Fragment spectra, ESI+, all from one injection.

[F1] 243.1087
Dominant:
110.0714 [C5H8N3+]
Major:
156.0770 [C6H10N3O2+], 84.0810 [C5H10N+], 70.0655 [C4H8N+]
Minor:
243.1113 [C9H15N4O4+ (precursor)], 225.0994 [C9H13N4O3+], 147.1130 [C6H15N2O2+], 129.1023, 104.1070
Trace:
201.0723, 130.0865 [C6H12NO2+], 86.0966 [C5H12N+], 84.0446 [C4H6NO+], 83.0606 [C4H7N2+]
-> Composition C9H15N4O4+; not identified further. (p = 1.00). Retention time: 0.2 min.

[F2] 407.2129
Dominant:
173.1287 [C8H17N2O2+], 86.0966 [C5H12N+]
Major:
207.0980 [C7H15N2O5+], 201.1236 [C9H17N2O3+], 189.0871 [C7H13N2O4+], 147.1130 [C6H15N2O2+], 130.0864 [C6H12NO2+], 120.0808 [C8H10N+], 70.0655 [C4H8N+]
Minor:
233.1653 [C14H21N2O+], 213.1237 [C10H17N2O3+], 171.0765 [C7H11N2O3+], 136.0759 [C8H10NO+], 129.1024, 126.0552 [C6H8NO2+], 120.0660 [C4H10NO3+], 110.0714 [C5H8N3+], 104.0529, 87.0554 [C3H7N2O+], 84.0809 [C5H10N+], 72.0811 [C4H10N+], 60.0449 [C2H6NO+]
-> Likely formula C16H30N4O8 ([M+H]+, ion C16H31N4O8+). Class: Polypeptides. (p = 0.93). Retention time: 0.5 min.
Ranked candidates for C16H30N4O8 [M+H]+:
  0.12 CC(C)CC(NC(=O)C(N)CO)C(=O)NC(CO)C(=O)NC(C(=O)O)C(C)O (in silico)
  0.88 not listed

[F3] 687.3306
Dominant:
86.0966 [C5H12N+]
Major:
70.0656 [C4H8N+]
Minor:
454.2333 [C25H32N3O5+], 327.1313, 213.0868 [C9H13N2O4+], 185.0925 [C8H13N2O3+], 183.1499 [C10H19N2O+]
Trace:
362.1689, 344.1592, 326.1716, 308.1649 [C20H22NO2+], 242.1507 [C11H20N3O3+], 197.1025 [C7H17O6+], 196.0607 [C9H10NO4+], 120.0656 [C4H10NO3+], 101.0716 [C4H9N2O+], 84.0446 [C4H6NO+]
-> Likely formula C28H46N8O12 ([M+H]+, ion C28H47N8O12+). (p = 0.95). Retention time: 0.6 min.
Ranked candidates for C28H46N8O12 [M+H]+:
  0.16 CCC(C)C(NC(=O)C1CCCN1C(=O)C(N)CC(=O)O)C(=O)NC(CCC(N)=O)C(=O)NC(CC(N)=O)C(=O)NC(C(=O)O)C(C)O (in silico)
  0.84 not listed

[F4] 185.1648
Dominant:
86.0966 [C5H12N+]
Major:
72.0811 [C4H10N+]
Minor:
84.0809 [C5H10N+]
-> Composition C10H21N2O+; not identified further. (p = 1.00). Retention time: 0.7 min.

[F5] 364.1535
Dominant:
86.0966 [C5H12N+], 72.0811 [C4H10N+]
Major:
120.0808 [C8H10N+]
Minor:
217.1383, 215.1400 [C10H19N2O3+], 215.1038 [C9H15N2O4+], 197.1286 [C10H17N2O2+], 187.1078 [C8H15N2O3+], 186.1238 [C8H16N3O2+], 169.0976 [C8H13N2O2+], 150.0585 [C5H12NO2S+], 130.0499 [C5H8NO3+], 129.1025, 110.0713 [C5H8N3+], 104.0528 [C4H10NS+], 102.0552 [C4H8NO2+], 84.0811 [C5H10N+], 84.0447 [C4H6NO+], 74.0606 [C3H8NO+], 70.0656 [C4H8N+], 56.0500 [C3H6N+]
Trace:
169.1336 [C9H17N2O+]
-> Likely formula C14H25N3O6S ([M+H]+, ion C14H26N3O6S+). (p = 0.96). Retention time: 0.8 min.

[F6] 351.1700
Dominant:
120.0809 [C8H10N+]
Minor:
223.1076 [C11H15N2O3+], 166.0862 [C9H12NO2+], 136.0761 [C8H10NO+], 86.0965 [C5H12N+], 84.0446 [C4H6NO+], 72.0811 [C4H10N+], 70.0654 [C4H8N+]
Trace:
333.1564, 201.1232 [C9H17N2O3+], 186.0877, 177.1025 [C10H13N2O+], 173.1283, 168.0768, 157.0972 [C7H13N2O2+], 141.0658 [C6H9N2O2+], 140.0819, 129.1022, 110.0715, 84.0811 [C5H10N+], 74.0604 [C3H8NO+], 60.0448 [C2H6NO+]
-> Ion C21H23N2O3+; neutral C21H22N2O3, RDBE 12; structure open. Retention time: 0.9 min.

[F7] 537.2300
Dominant:
120.0810 [C8H10N+]
Major:
70.0655 [C4H8N+]
Minor:
129.1025, 86.0965 [C5H12N+], 84.0810 [C5H10N+], 72.0810 [C4H10N+]
Trace:
415.8826, 262.1044 [C9H16N3O6+], 152.0567 [C5H6N5O+], 148.8207, 146.0763, 136.0761 [C8H10NO+], 136.0620 [C5H6N5+], 130.0504 [C5H8NO3+], 129.0660 [C5H9N2O2+], 110.0714 [C5H8N3+], 102.0550 [C4H8NO2+], 84.0448 [C4H6NO+], 74.0603 [C3H8NO+], 50.0232
-> Likely formula C23H32N6O9 ([M+H]+, ion C23H33N6O9+). (p = 0.94). Retention time: 1.0 min.

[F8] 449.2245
Dominant:
243.1340 [C11H19N2O4+], 171.0766 [C7H11N2O3+], 102.0550 [C4H8NO2+]
Major:
197.1285 [C10H17N2O2+], 132.1021 [C6H14NO2+], 116.0706 [C5H10NO2+], 86.0966 [C5H12N+], 84.0446 [C4H6NO+]
Minor:
300.1190 [C12H18N3O6+], 261.1449 [C11H21N2O5+], 231.0979 [C9H15N2O5+], 189.0873 [C7H13N2O4+], 173.1290 [C8H17N2O2+], 170.0601 [C11H8NO+], 161.0921 [C6H13N2O3+], 159.0916 [C10H11N2+], 143.0817 [C6H11N2O2+], 98.0601 [C5H8NO+], 72.0811 [C4H10N+], 70.0655 [C4H8N+], 60.0449 [C2H6NO+]
Trace:
213.0874 [C9H13N2O4+]
-> Likely formula C18H32N4O9 ([M+H]+, ion C18H33N4O9+). (p = 0.96). Retention time: 1.1 min.
Ranked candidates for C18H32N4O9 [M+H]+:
  0.12 CC(C)CC(NC(=O)C(CCC(=O)O)NC(=O)C(NC(=O)C(N)CO)C(C)O)C(=O)O (in silico)
  0.03 CCC(C)C(NC(=O)C(CCC(=O)O)NC(=O)C(NC(=O)C(N)CO)C(C)O)C(=O)O (in silico)
  0.85 not listed

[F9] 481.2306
Dominant:
86.0966 [C5H12N+]
Major:
481.2368, 136.0759 [C8H10NO+], 120.0808 [C8H10N+], 110.0713 [C5H8N3+], 72.0811 [C4H10N+], 70.0655 [C4H8N+]
Minor:
130.0501 [C5H8NO3+], 129.1021, 102.0553 [C4H8NO2+], 84.0809 [C5H10N+], 84.0448 [C4H6NO+], 74.0605 [C3H8NO+]
Trace:
368.1545, 314.6739, 201.1238 [C9H17N2O3+], 182.0816 [C9H12NO3+], 159.0765 [C6H11N2O3+], 143.1186 [C7H15N2O+], 104.0532, 101.0712 [C4H9N2O+], 87.0998
-> Likely formula C22H32N4O8 ([M+H]+, ion C22H33N4O8+). Class: Polypeptides. (p = 0.90). Retention time: 1.9 min.
Ranked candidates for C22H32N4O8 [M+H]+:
  0.12 CC(C)CC(N)C(=O)NCC(=O)NC(CCC(=O)O)C(=O)NC(Cc1ccc(O)cc1)C(=O)O (in silico)
  0.04 CCC(C)C(N)C(=O)NCC(=O)NC(CCC(=O)O)C(=O)NC(Cc1ccc(O)cc1)C(=O)O (in silico)
  0.84 not listed

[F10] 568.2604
Dominant:
72.0812 [C4H10N+], 70.0655 [C4H8N+]
Major:
187.1080 [C8H15N2O3+], 187.0715 [C7H11N2O4+], 110.0714 [C5H8N3+], 84.0809 [C5H10N+]
Minor:
283.1294 [C13H19N2O5+], 237.1234 [C12H17N2O3+], 201.1231 [C9H17N2O3+], 182.0814 [C9H12NO3+], 159.0771 [C6H11N2O3+], 136.0758 [C8H10NO+], 129.1021, 86.0965 [C5H12N+], 74.0602 [C3H8NO+]
Trace:
559.6293, 550.2526 [C25H36N5O9+], 286.1395 [C12H20N3O5+], 185.0907, 183.1490 [C10H19N2O+], 173.1289 [C8H17N2O2+], 84.0446 [C4H6NO+]
-> Likely formula C25H37N5O10 ([M+H]+, ion C25H38N5O10+). (p = 0.98). Retention time: 1.9 min.
Ranked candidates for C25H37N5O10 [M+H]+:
  0.11 CC(C)C(NC(=O)C(CCC(=O)O)NC(=O)CN)C(=O)NC(C(=O)NC(Cc1ccc(O)cc1)C(=O)O)C(C)O (in silico)
  0.89 not listed

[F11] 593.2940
Dominant:
101.0711 [C4H9N2O+], 86.0966 [C5H12N+]
Major:
244.0930 [C9H14N3O5+], 166.0866 [C9H12NO2+], 157.1337 [C8H17N2O+], 120.0810 [C8H10N+], 84.0446 [C4H6NO+]
Minor:
409.1733 [C18H25N4O7+], 391.1611 [C18H23N4O6+], 315.1299 [C12H19N4O6+], 313.1868, 226.0824 [C9H12N3O4+], 200.1032 [C8H14N3O3+], 198.0873 [C8H12N3O3+], 185.1288 [C9H17N2O2+], 110.0715 [C5H8N3+], 89.0711 [C3H9N2O+], 72.0812 [C4H10N+], 70.0655 [C4H8N+]
Trace:
428.2124, 227.0671, 183.0764 [C8H11N2O3+]
-> Likely formula C27H40N6O9 ([M+H]+, ion C27H41N6O9+). (p = 0.98). Retention time: 2.4 min.
Ranked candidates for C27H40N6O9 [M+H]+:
  0.15 CC(C)CC(N)C(=O)NC(C)C(=O)NC(CCC(N)=O)C(=O)NC(CC(=O)O)C(=O)NC(Cc1ccccc1)C(=O)O (in silico)
  0.85 not listed

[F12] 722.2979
Dominant:
316.1508, 70.0655 [C4H8N+]
Major:
227.1031 [C10H15N2O4+], 207.1131 [C11H15N2O2+], 199.1078 [C9H15N2O3+]
Minor:
235.1067 [C10H13N5O2+•], 201.0877, 120.0809 [C8H10N+], 86.0965 [C5H12N+]
Trace:
213.0872 [C9H13N2O4+], 116.0706 [C5H10NO2+], 110.0714 [C5H8N3+], 102.0551 [C4H8NO2+], 87.0555 [C3H7N2O+], 84.0446 [C4H6NO+], 72.0811 [C4H10N+]
-> Composition C31H44N7O13+; not identified further. (p = 0.93). Retention time: 2.4 min.

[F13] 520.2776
Dominant:
70.0655 [C4H8N+]
Major:
279.1340 [C14H19N2O4+], 86.0966 [C5H12N+]
Minor:
214.1551 [C10H20N3O2+], 197.1288 [C10H17N2O2+], 136.0759 [C8H10NO+], 129.1024, 120.0810 [C8H10N+], 110.0715 [C5H8N3+], 102.0551 [C4H8NO2+], 84.0810 [C5H10N+], 84.0446 [C4H6NO+], 72.0812 [C4H10N+]
Trace:
201.1237 [C9H17N2O3+], 196.1443 [C10H18N3O+], 169.1337 [C9H17N2O+], 155.0821 [C7H11N2O2+], 129.0662 [C5H9N2O2+], 116.0708 [C5H10NO2+], 104.0530, 101.0708 [C4H9N2O+], 74.0603 [C3H8NO+]
-> Composition C25H38N5O7+; not identified further. (p = 1.00). Retention time: 2.5 min.

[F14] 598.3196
Dominant:
86.0966 [C5H12N+], 70.0655 [C4H8N+]
Major:
110.0715 [C5H8N3+], 84.0811 [C5H10N+]
Minor:
244.1305, 243.1346, 243.1096 [C9H15N4O4+], 240.1351 [C11H18N3O3+], 215.1399 [C10H19N2O3+], 185.1283 [C9H17N2O2+], 157.1337 [C8H17N2O+], 129.1024, 120.0808 [C8H10N+], 101.0710 [C4H9N2O+], 87.0555 [C3H7N2O+], 84.0445 [C4H6NO+], 72.0811 [C4H10N+]
Trace:
295.1302, 183.1495 [C10H19N2O+], 183.1133 [C9H15N2O2+], 172.0721 [C6H10N3O3+], 102.0553 [C4H8NO2+]
-> Composition C26H44N7O9+; not identified further. Another ion of the same compound would help confirm this. (p = 0.90). Retention time: 2.6 min.

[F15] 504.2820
Dominant:
70.0655 [C4H8N+]
Major:
147.0766 [C5H11N2O3+], 120.0810 [C8H10N+], 86.0966 [C5H12N+]
Minor:
504.2803 [C25H38N5O6+ (precursor)], 391.1983 [C19H27N4O5+], 294.1447 [C14H20N3O4+], 245.1295 [C14H17N2O2+], 217.1342 [C13H17N2O+], 211.1445 [C11H19N2O2+], 183.1495 [C10H19N2O+], 130.0501 [C5H8NO3+], 129.1023, 110.0714 [C5H8N3+], 84.0810 [C5H10N+], 84.0446 [C4H6NO+], 72.0811 [C4H10N+]
Trace:
201.1234 [C9H17N2O3+], 159.0921 [C10H11N2+], 136.0756 [C8H10NO+], 116.0707 [C5H10NO2+], 101.0712 [C4H9N2O+]
-> Likely formula C25H37N5O6 ([M+H]+, ion C25H38N5O6+). Class: Polypeptides. (p = 0.99). Retention time: 2.8 min.
Ranked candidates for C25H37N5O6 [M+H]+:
  0.17 CC(C)CC(N)C(=O)N1CCCC1C(=O)NC(Cc1ccccc1)C(=O)NC(CCC(N)=O)C(=O)O (in silico)
  0.04 CCC(C)C(N)C(=O)N1CCCC1C(=O)NC(Cc1ccccc1)C(=O)NC(CCC(N)=O)C(=O)O (in silico)
  0.79 not listed

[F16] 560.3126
Dominant:
86.0966 [C5H12N+]
Major:
70.0655 [C4H8N+]
Minor:
296.1970 [C15H26N3O3+], 201.1237 [C9H17N2O3+], 183.1131 [C9H15N2O2+], 162.0552 [C9H8NO2+], 116.0708 [C5H10NO2+], 110.0714 [C5H8N3+], 104.0530 [C4H10NS+], 72.0812 [C4H10N+]
Trace:
314.2075 [C15H28N3O4+], 247.1113, 217.1356, 215.1398 [C10H19N2O3+], 187.1443 [C9H19N2O2+], 173.1285 [C8H17N2O2+], 169.1336 [C9H17N2O+], 159.0921 [C10H11N2+], 129.1025, 120.0810 [C8H10N+], 84.0809 [C5H10N+], 84.0447 [C4H6NO+]
-> Likely formula C25H45N5O7S ([M+H]+, ion C25H46N5O7S+). (p = 0.98). Retention time: 3.0 min.

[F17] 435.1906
Dominant:
70.0655 [C4H8N+]
Major:
86.0966 [C5H12N+], 72.0811 [C4H10N+]
Minor:
251.1062 [C9H19N2O4S+], 190.0536 [C7H12NO3S+], 185.0923 [C8H13N2O3+], 167.0818 [C8H11N2O2+], 157.0974 [C7H13N2O2+], 150.0586 [C5H12NO2S+], 129.1024, 120.0809 [C8H10N+], 110.0714 [C5H8N3+], 84.0810 [C5H10N+], 84.0446 [C4H6NO+], 74.0604 [C3H8NO+]
Trace:
268.1291 [C12H18N3O4+], 233.0954, 201.1235 [C9H17N2O3+], 189.0873 [C7H13N2O4+], 116.0709 [C5H10NO2+], 102.0551 [C4H8NO2+], 88.0394 [C3H6NO2+]
-> Likely formula C17H30N4O7S ([M+H]+, ion C17H31N4O7S+). (p = 0.99). Retention time: 3.2 min.
Ranked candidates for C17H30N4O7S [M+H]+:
  0.19 CSCCC(NC(=O)C(NC(=O)C(CO)NC(=O)C1CCCN1)C(C)O)C(=O)O (in silico)
  0.81 not listed

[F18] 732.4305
Dominant:
86.0966 [C5H12N+], 70.0655 [C4H8N+]
Major:
415.2561 [C19H35N4O6+], 298.1762 [C14H24N3O4+], 280.1657 [C14H22N3O3+], 185.0923 [C8H13N2O3+], 167.0817 [C8H11N2O2+], 120.0810 [C8H10N+]
Minor:
486.2929 [C22H40N5O7+], 397.2461 [C19H33N4O5+], 231.1707 [C11H23N2O3+], 219.1495 [C13H19N2O+], 201.1234 [C9H17N2O3+], 173.1287 [C8H17N2O2+], 171.1133 [C8H15N2O2+], 157.0972 [C7H13N2O2+], 143.1181 [C7H15N2O+], 72.0811 [C4H10N+]
Trace:
369.2506 [C18H33N4O4+], 314.1487, 247.1441 [C14H19N2O2+], 245.1297 [C14H17N2O2+]
-> Likely formula C36H57N7O9 ([M+H]+, ion C36H58N7O9+). (p = 0.95). Retention time: 3.7 min.

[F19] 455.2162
Dominant:
177.0549 [C10H9O3+]
Minor:
279.1703 [C15H23N2O3+], 145.0287 [C9H5O2+], 86.0966
Trace:
178.0584, 70.0655
-> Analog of Diferuloyl putrescine (COc1cc(C=CC(=O)NCCCCNC(=O)C=Cc2ccc(O)c(OC)c2)ccc1O); mass difference +14.0157, +CH2. That gives C25H30N2O6 ([M+H]+). Reads as one more CH2 (methylated form or homolog). The scaffold is a hypothesis. Retention time: 3.8 min.

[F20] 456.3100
Dominant:
337.2536 [C24H33O+], 120.0654 [C4H10NO3+]
Major:
456.3109 [C28H42NO4+ (precursor)], 319.2432 [C24H31+], 102.0551 [C4H8NO2+]
Minor:
338.2570, 227.1427 [C16H19O+], 225.1663, 213.1646 [C16H21+], 159.1172 [C12H15+], 147.1173 [C11H15+], 86.0968 [C5H12N+], 85.0289 [C4H5O2+], 74.0604 [C3H8NO+]
Trace:
295.2074, 209.1330 [C16H17+], 165.0920 [C10H13O2+], 149.0961 [C10H13O+], 145.1015 [C11H13+], 119.0851 [C9H11+], 107.0856 [C8H11+], 95.0857 [C7H11+]
-> Likely formula C28H45NO6 ([M+H-2H2O]+, ion C28H42NO4+). (p = 0.88). Retention time: 4.4 min.

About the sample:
Organism: Mus musculus
MS platform: Q Exactive
Extract: methanol-water (1:1)
Method: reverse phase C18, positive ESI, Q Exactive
Material: jejunum
Project: ABX 3D Mouse Plates 1-16
Tags: 3DMouse
